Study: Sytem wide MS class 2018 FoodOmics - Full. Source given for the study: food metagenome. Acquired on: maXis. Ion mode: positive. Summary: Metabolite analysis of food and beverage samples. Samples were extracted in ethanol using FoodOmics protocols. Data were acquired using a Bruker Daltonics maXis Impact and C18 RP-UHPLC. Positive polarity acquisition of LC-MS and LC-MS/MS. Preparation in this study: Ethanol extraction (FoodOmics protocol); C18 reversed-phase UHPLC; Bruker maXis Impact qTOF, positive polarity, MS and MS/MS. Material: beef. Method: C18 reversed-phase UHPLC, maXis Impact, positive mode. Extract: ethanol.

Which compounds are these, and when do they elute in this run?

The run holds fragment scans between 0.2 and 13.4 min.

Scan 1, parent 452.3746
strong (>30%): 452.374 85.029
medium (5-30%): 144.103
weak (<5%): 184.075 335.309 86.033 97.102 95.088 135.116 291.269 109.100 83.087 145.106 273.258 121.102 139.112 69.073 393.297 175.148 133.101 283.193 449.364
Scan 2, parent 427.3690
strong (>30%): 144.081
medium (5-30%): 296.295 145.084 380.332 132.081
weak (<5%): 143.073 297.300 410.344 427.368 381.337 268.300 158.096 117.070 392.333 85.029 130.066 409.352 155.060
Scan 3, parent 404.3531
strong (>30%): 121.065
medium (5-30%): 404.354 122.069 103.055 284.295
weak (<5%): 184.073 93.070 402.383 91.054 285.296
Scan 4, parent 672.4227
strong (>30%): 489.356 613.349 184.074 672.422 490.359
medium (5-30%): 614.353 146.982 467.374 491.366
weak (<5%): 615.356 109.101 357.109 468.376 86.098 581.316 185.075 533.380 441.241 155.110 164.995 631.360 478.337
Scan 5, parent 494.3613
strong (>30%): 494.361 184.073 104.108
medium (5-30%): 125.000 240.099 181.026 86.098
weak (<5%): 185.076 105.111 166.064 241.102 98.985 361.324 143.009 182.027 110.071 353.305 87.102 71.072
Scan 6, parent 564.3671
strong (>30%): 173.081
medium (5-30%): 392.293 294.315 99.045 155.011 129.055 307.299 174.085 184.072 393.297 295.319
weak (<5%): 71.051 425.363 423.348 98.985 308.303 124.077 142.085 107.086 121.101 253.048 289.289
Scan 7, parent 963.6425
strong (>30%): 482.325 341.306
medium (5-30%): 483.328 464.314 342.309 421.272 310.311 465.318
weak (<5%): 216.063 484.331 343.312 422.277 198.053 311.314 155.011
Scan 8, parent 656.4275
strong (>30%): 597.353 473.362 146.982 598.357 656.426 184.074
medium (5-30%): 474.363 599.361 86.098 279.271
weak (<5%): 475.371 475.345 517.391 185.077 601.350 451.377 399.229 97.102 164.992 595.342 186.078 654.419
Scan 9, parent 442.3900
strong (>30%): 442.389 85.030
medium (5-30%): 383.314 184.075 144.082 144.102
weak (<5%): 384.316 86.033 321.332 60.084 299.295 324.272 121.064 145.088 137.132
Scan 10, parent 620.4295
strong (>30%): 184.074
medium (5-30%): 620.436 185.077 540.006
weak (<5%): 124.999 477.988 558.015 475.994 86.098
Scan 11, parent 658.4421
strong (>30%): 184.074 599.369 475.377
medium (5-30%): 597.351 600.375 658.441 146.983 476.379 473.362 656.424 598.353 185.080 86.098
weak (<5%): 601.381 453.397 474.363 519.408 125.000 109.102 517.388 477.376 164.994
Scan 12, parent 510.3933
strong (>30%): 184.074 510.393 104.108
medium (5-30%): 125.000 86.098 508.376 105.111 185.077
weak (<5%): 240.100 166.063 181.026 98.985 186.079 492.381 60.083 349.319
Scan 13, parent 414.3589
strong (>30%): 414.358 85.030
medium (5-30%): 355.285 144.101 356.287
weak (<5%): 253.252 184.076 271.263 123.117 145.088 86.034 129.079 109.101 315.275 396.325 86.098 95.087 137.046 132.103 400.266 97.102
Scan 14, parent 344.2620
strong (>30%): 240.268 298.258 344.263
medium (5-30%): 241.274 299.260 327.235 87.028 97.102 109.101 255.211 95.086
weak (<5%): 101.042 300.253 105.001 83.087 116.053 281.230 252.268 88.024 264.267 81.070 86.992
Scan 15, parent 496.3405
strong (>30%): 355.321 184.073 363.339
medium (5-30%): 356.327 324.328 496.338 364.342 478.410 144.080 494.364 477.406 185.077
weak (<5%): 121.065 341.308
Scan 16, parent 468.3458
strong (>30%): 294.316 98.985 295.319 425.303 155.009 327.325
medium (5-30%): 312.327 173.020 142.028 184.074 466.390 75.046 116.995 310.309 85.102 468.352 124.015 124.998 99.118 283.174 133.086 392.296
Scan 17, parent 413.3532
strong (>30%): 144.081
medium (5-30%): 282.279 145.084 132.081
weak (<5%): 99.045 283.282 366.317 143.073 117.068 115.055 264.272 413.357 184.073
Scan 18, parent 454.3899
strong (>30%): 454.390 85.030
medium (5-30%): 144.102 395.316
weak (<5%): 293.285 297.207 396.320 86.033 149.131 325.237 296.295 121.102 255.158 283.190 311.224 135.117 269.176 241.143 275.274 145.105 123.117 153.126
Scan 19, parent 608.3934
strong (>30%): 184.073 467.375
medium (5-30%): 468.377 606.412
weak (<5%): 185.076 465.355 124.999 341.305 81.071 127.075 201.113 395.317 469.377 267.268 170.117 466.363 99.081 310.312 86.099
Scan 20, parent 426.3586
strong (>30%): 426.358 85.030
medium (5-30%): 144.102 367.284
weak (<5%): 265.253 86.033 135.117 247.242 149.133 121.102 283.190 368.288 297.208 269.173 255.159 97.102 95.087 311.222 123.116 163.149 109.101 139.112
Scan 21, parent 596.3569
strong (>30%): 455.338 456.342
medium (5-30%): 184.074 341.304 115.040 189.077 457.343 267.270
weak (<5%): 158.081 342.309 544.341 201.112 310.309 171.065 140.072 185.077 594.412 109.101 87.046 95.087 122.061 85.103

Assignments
1 (452.3746): Fragments: 144.103 C7H14NO2+, 97.102 C7H13+, 85.029 C4H5O2+. Composition C27H50NO4+; not identified further. It comes off at 7.8 min.
2 (427.3690): Fragments: 296.295 C19H38NO+, 144.081 C10H10N+. Likely formula C28H46N2O ([M+H]+, ion C28H47N2O+). It comes off at 8.3 min.
3 (404.3531): Composition C26H46NO2+; not identified further. It comes off at 7.9 min.
4 (672.4227): [M+Na]+ of PC 25:1;O, C33H64NO9P. It comes off at 8.1 min.
5 (494.3613): Likely formula C25H52NO6P ([M+H]+, ion C25H53NO6P+). Class: Glycerophospholipids. It comes off at 7.5 min.
6 (564.3671): Likely formula C28H54NO8P ([M+H]+, ion C28H55NO8P+). Class: Glycerophospholipids. It comes off at 8.2 min.
7 (963.6425): Composition C46H97N2O14P2+; not identified further. Class: Glycerophospholipids. It comes off at 7.6 min.
8 (656.4275): Likely formula C33H64NO8P ([M+Na]+, ion C33H64NNaO8P+). It comes off at 8.2 min.
9 (442.3900): Lipid: CAR 19:0 (C26H51NO4, [M+H]+). It comes off at 8.3 min.
10 (620.4295): Fragments are those of a phosphatidylcholine. Mass fits PC 24:1, C32H62NO8P, as [M+H]+. It comes off at 8.0 min.
11 (658.4421): Fragment formulas: 599.369 C30H57NaO8P+, 146.983 C2H5NaO4P+. Composition C33H66NNaO8P+; not identified further. It comes off at 8.3 min.
12 (510.3933): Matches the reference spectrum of LPC O-18:0: C26H56NO6P, ion [M+H]+. Branching and the place of the chain on the backbone are not determined. It comes off at 7.9 min.
13 (414.3589): Fragments are those of a acylcarnitine. Mass fits CAR 17:0, C24H47NO4, as [M+H]+. Branching and the place of the chain on the backbone are not determined. It comes off at 7.8 min.
14 (344.2620): Likely formula C19H37NO2S ([M+H]+, ion C19H38NO2S+). It comes off at 7.8 min.
Chance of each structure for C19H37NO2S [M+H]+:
  CCCCCCCCCCCCCCCC1NC(C(=O)O)CS1 (in silico): 21%
  something else: 79%
15 (496.3405): Composition C24H51NO7P+; not identified further. Class: Glycerophospholipids. It comes off at 7.9 min.
16 (468.3458): Composition C23H51NO6P+; not identified further. It comes off at 7.7 min.
17 (413.3532): Likely formula C27H44N2O ([M+H]+, ion C27H45N2O+). It comes off at 8.0 min.
Chance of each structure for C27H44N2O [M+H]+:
  Heptadecanoic acid tryptamide, CCCCCCCCCCCCCCCCC(=O)NCCc1c[nH]c2ccccc12: 17%
  something else: 83%
18 (454.3899): Lipid: CAR 20:1 (C27H51NO4, [M+H]+). It comes off at 8.2 min.
19 (608.3934): Composition C30H59NO9P+; not identified further. Class: Glycerophospholipids. It comes off at 8.2 min.
20 (426.3586): Assigned ions: 367.284 C22H39O4+, 265.253 C18H33O+, 144.102 C7H14NO2+, 135.117 C10H15+. [M+H]+ of CAR 18:1, C25H47NO4 (rule-based lipid annotation). The chain is known only by its carbons and double bonds. It comes off at 7.6 min.
21 (596.3569): Composition C28H55NO10P+; not identified further. It comes off at 7.7 min.
